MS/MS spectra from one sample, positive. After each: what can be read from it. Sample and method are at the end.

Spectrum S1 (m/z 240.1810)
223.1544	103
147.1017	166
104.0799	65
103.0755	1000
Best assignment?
Best structure, with high confidence: Tetraglyme, COCCOCCOCCOCCOC (C10H22O5, [M+NH4]+). (p = 0.97). RT 1.9 min.
Chance of each structure for C10H22O5 [M+NH4]+: 0.97 Tetraglyme, COCCOCCOCCOCCOC; 0.03 none of these
Peak assignments: 103.0755 C5H11O2+ (piece *CCOCCOC); 147.1017 C7H15O3+ (piece *CCOCCOCCOC); 223.1544 C10H23O5+

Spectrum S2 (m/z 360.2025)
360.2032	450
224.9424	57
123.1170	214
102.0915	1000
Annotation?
Ion C17H30NO7+, likely [M+H]+ of C17H29NO7; structure open. (p = 0.91). RT 1.4 min.
Chance of each structure for C17H29NO7 [M+H]+: 0.13 CC1(C)CC(OC(=O)CC(CC(=O)O)C(=O)O)CC(C)(C)N1CCO (in silico); 0.87 none of these
Peak assignments: 102.0915 C5H12NO+; 123.1170 C9H15+; 360.2032 C17H30NO7+ (precursor)

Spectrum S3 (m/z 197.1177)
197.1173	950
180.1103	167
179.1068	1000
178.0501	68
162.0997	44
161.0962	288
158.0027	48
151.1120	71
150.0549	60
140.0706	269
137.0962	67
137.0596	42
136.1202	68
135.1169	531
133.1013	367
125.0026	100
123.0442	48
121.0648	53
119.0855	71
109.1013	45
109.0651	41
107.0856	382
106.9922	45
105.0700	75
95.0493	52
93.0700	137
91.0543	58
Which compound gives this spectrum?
[M+H]+ of C11H16O3. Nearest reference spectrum Loliolide, CC1(C)CC(O)CC2(C)OC(=O)C=C12; the fit is partial, so an isomer is as likely. Class: Organoheterocyclic compounds > Benzofurans. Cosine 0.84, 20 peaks. RT 2.5 min.
Peak assignments: 91.0543 C7H7+; 93.0700 C7H9+; 95.0493 C6H7O+; 105.0700 C8H9+; 107.0856 C8H11+; 109.0651 C7H9O+; 109.1013 C8H13+; 119.0855 C9H11+; 121.0648 C8H9O+; 123.0442 C7H7O2+; 133.1013 C10H13+; 135.1169 C10H15+; 137.0596 C8H9O2+; 137.0962 C9H13O+; 151.1120 C10H15O+; 161.0962 C11H13O+; 179.1068 C11H15O2+; 197.1173 C11H17O3+ (precursor)

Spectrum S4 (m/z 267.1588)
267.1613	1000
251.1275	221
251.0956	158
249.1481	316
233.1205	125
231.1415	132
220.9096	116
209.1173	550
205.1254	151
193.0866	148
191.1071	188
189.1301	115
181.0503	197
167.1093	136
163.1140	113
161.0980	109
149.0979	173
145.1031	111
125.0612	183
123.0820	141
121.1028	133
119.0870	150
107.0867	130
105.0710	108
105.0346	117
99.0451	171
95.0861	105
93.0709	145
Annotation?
Composition C15H23O4+; not identified further. (p = 0.99). RT 2.7 min.
Chance of each structure: 0.40 CC1=COC2OC3(C)CCC4C(C)CCC1C24OO3 as [M+H]+; 0.04 Dihydroartemisinin, CC1CCC2C(C)C(O)OC3OC4(C)CCC1C32OO4 as [M+H-H2O]+; 0.56 none of these
Peak assignments: 93.0709 C7H9+; 95.0861 C7H11+; 99.0451 C5H7O2+; 105.0346 C7H5O+; 105.0710 C8H9+; 107.0867 C8H11+; 181.0503 C9H9O4+; 191.1071 C12H15O2+; 193.0866 C11H13O3+; 209.1173 C12H17O3+; 249.1481 C15H21O3+; 251.1275 C14H19O4+; 267.1613 C15H23O4+ (precursor)

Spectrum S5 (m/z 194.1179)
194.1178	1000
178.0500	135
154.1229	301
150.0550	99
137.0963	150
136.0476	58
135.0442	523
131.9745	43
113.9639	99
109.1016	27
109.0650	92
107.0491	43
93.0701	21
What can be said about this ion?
Composition C11H16NO2+; not identified further. (p = 0.99). RT 2.3 min.
Peak assignments: 93.0701 C7H9+; 107.0491 C7H7O+; 109.0650 C7H9O+; 109.1016 C8H13+; 135.0442 C8H7O2+; 137.0963 C9H13O+; 150.0550 C8H8NO2+; 194.1178 C11H16NO2+ (precursor)

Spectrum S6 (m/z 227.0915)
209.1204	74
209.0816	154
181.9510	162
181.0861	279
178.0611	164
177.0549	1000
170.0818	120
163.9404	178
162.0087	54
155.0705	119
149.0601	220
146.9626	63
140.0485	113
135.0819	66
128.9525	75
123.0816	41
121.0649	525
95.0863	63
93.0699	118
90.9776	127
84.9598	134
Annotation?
Ion C11H15O5+, likely [M+H]+ of C11H14O5; structure open. (p = 0.94). RT 2.1 min.
Peak assignments: 93.0699 C7H9+; 95.0863 C7H11+; 121.0649 C8H9O+; 123.0816 C8H11O+; 149.0601 C9H9O2+; 155.0705 C8H11O3+; 177.0549 C10H9O3+; 181.0861 C10H13O3+; 209.0816 C11H13O4+

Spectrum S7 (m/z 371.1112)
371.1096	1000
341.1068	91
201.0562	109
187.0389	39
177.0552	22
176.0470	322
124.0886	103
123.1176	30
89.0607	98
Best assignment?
Ion C18H20NaO7+, likely [M+Na]+ of C18H20O7; structure open. (p = 0.97). RT 2.5 min.
Peak assignments: 89.0607 C4H9O2+; 123.1176 C9H15+; 176.0470 C10H8O3+•; 177.0552 C10H9O3+; 187.0389 C11H7O3+; 201.0562 C12H9O3+; 371.1096 C18H20NaO7+ (precursor)

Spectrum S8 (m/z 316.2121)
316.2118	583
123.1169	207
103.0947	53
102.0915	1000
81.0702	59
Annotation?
Ion C16H30NO5+, likely [M+H]+ of C16H29NO5; structure open. Likely class: Fatty Acyls. (p = 0.92). RT 1.8 min.
Chance of each structure for C16H29NO5 [M+H]+: 0.11 COC(=O)CCC(=O)OCCN1C(C)(C)CC(O)CC1(C)C; 0.03 CC1(C)CC(OC(=O)CCCC(=O)O)CC(C)(C)N1CCO (in silico); 0.03 COC(=O)CCC(=O)OC1CC(C)(C)N(CCO)C(C)(C)C1 (in silico); 0.83 none of these
Peak assignments: 81.0702 C6H9+; 102.0915 C5H12NO+; 123.1169 C9H15+; 316.2118 C16H30NO5+ (precursor)

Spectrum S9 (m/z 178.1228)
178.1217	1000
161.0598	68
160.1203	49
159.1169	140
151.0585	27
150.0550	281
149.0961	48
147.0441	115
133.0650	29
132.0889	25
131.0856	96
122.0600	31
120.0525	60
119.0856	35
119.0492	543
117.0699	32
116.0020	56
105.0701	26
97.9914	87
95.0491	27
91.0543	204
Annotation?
Composition C11H16NO+; not identified further. (p = 0.96). RT 2.7 min.
Peak assignments: 91.0543 C7H7+; 95.0491 C6H7O+; 105.0701 C8H9+; 117.0699 C9H9+; 119.0492 C8H7O+; 119.0856 C9H11+; 122.0600 C7H8NO+; 131.0856 C10H11+; 133.0650 C9H9O+; 149.0961 C10H13O+; 178.1217 C11H16NO+ (precursor)

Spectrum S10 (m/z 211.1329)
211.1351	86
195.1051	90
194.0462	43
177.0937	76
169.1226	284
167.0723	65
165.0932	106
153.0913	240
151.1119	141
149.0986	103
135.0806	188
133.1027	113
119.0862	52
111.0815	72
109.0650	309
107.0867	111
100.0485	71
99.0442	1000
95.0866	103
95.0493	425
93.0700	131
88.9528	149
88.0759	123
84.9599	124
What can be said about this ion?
Composition C12H19O3+; not identified further. (p = 1.00). RT 1.9 min.
Peak assignments: 93.0700 C7H9+; 95.0493 C6H7O+; 95.0866 C7H11+; 99.0442 C5H7O2+; 107.0867 C8H11+; 109.0650 C7H9O+; 111.0815 C7H11O+; 119.0862 C9H11+; 135.0806 C9H11O+; 151.1119 C10H15O+; 153.0913 C9H13O2+; 169.1226 C10H17O2+; 211.1351 C12H19O3+ (precursor)

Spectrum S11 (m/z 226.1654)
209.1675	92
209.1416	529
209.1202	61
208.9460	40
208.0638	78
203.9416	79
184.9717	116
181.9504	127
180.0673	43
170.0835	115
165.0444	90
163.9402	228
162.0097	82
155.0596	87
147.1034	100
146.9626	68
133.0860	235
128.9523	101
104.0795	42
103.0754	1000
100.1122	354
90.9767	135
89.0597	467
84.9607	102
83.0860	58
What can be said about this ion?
Composition C9H24NO5+; not identified further. (p = 1.00). RT 1.2 min.
Peak assignments: 83.0860 C6H11+; 89.0597 C4H9O2+; 103.0754 C5H11O2+; 133.0860 C6H13O3+

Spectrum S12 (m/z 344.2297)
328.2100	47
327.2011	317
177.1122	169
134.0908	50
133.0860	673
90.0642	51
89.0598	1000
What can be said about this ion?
Best structure, with high confidence: heptaethylene glycol, OCCOCCOCCOCCOCCOCCOCCO (C14H30O8, [M+NH4]+). Likely class: Organooxygen compounds. (p = 0.96). RT 1.7 min.
Chance of each structure for C14H30O8 [M+NH4]+: 0.96 heptaethylene glycol, OCCOCCOCCOCCOCCOCCOCCO; 0.04 none of these
Peak assignments: 89.0598 C4H9O2+ (piece *CCOCCO); 133.0860 C6H13O3+ (piece *CCOCCOCCO); 177.1122 C8H17O4+ (piece *CCOCCOCCOCCO); 327.2011 C14H31O8+

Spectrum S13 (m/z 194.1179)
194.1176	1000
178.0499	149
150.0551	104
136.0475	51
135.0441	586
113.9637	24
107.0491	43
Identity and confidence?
Composition C11H16NO2+; not identified further. (p = 0.98). RT 1.2 min.
Peak assignments: 107.0491 C7H7O+; 135.0441 C8H7O2+; 150.0551 C8H8NO2+; 194.1176 C11H16NO2+ (precursor)

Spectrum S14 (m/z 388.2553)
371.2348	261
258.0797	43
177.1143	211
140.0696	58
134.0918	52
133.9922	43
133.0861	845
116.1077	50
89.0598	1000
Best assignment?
Composition C16H38NO9+; not identified further. Likely class: Organooxygen compounds. (p = 0.99). RT 1.9 min.
Peak assignments: 89.0598 C4H9O2+; 133.0861 C6H13O3+; 177.1143 C11H15NO+•

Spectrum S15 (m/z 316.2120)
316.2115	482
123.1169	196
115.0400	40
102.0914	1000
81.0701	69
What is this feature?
Ion C16H30NO5+, likely [M+H]+ of C16H29NO5; structure open. Likely class: Fatty Acyls. (p = 0.91). RT 1.7 min.
Chance of each structure for C16H29NO5 [M+H]+: 0.11 COC(=O)CCC(=O)OCCN1C(C)(C)CC(O)CC1(C)C; 0.03 CC1(C)CC(OC(=O)CCCC(=O)O)CC(C)(C)N1CCO (in silico); 0.03 COC(=O)CCC(=O)OC1CC(C)(C)N(CCO)C(C)(C)C1 (in silico); 0.83 none of these
Peak assignments: 81.0701 C6H9+; 102.0914 C5H12NO+; 115.0400 C5H7O3+; 123.1169 C9H15+; 316.2115 C16H30NO5+ (precursor)

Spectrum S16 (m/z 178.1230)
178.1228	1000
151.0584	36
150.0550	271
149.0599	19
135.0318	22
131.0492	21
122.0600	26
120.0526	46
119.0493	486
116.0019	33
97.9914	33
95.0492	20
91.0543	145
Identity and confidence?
Composition C11H16NO+; not identified further. (p = 0.96). RT 2.3 min.
Peak assignments: 91.0543 C7H7+; 95.0492 C6H7O+; 119.0493 C8H7O+; 122.0600 C7H8NO+; 178.1228 C11H16NO+ (precursor)

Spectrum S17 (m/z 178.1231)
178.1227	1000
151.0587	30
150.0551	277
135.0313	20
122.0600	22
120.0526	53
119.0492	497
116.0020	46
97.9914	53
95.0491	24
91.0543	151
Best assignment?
Composition C11H16NO+; not identified further. (p = 0.96). RT 2.6 min.
Peak assignments: 91.0543 C7H7+; 95.0491 C6H7O+; 119.0492 C8H7O+; 122.0600 C7H8NO+; 178.1227 C11H16NO+ (precursor)

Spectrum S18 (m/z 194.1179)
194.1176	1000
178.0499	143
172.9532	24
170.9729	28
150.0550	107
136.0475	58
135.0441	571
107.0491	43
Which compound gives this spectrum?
Composition C11H16NO2+; not identified further. (p = 0.98). RT 1.1 min.
Peak assignments: 107.0491 C7H7O+; 135.0441 C8H7O2+; 150.0550 C8H8NO2+; 194.1176 C11H16NO2+ (precursor)

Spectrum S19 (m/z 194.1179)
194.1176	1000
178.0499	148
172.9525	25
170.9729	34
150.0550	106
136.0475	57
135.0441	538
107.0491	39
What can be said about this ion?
Composition C11H16NO2+; not identified further. (p = 0.98). RT 1.0 min.
Peak assignments: 107.0491 C7H7O+; 135.0441 C8H7O2+; 150.0550 C8H8NO2+; 194.1176 C11H16NO2+ (precursor)

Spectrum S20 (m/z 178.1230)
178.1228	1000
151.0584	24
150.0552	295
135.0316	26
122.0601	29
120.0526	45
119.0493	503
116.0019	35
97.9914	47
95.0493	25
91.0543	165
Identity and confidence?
Composition C11H16NO+; not identified further. (p = 0.96). RT 2.2 min.
Peak assignments: 91.0543 C7H7+; 95.0493 C6H7O+; 119.0493 C8H7O+; 122.0601 C7H8NO+; 178.1228 C11H16NO+ (precursor)

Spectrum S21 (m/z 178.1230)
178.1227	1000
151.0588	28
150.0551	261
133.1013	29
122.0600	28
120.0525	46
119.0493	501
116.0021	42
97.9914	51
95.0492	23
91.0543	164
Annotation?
Composition C11H16NO+; not identified further. (p = 0.96). RT 2.5 min.
Peak assignments: 91.0543 C7H7+; 95.0492 C6H7O+; 119.0493 C8H7O+; 122.0600 C7H8NO+; 133.1013 C10H13+; 178.1227 C11H16NO+ (precursor)

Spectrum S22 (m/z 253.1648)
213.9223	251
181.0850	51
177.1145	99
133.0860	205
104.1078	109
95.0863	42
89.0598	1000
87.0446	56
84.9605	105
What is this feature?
Ion C11H25O6+, likely [M+H]+ of C11H24O6; structure open. Likely class: Organooxygen compounds. (p = 0.96). RT 1.6 min.
Chance of each structure for C11H24O6 [M+H]+: 0.16 2,5,8,11,14-Pentaoxahexadecan-16-ol, COCCOCCOCCOCCOCCO; 0.84 none of these
Peak assignments: 87.0446 C4H7O2+; 89.0598 C4H9O2+; 95.0863 C7H11+; 133.0860 C6H13O3+

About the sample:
Sample origin: Zea mays with Bacillus subtilis
Acquired on: Q-Exactive
Preparation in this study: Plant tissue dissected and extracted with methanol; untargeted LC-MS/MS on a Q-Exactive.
Treatment: Bacillus subtilis inoculation
Extract: methanol
Material: corn plant tissue
Dataset: Corn-Bacillus Interaction V
MassIVE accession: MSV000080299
